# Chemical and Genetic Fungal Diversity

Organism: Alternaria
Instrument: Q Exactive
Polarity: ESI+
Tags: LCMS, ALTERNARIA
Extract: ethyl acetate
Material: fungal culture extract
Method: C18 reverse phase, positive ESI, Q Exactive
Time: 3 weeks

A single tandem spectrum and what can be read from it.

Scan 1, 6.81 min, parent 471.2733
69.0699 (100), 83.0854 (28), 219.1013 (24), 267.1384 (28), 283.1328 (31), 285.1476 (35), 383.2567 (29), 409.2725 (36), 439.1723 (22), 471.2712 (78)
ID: Ion formula C28H39O6+; adduct and structure open. Class: Steroids and steroid derivatives. Confidence 1.00.
Fragment ions: 471.2712 C28H39O6+ (precursor); 409.2725 C27H37O3+; 383.2567 C25H35O3+; 285.1476 C18H21O3+; 283.1328 C18H19O3+; 267.1384 C18H19O2+; 219.1013 C13H15O3+; 83.0854 C6H11+; 69.0699 C5H9+
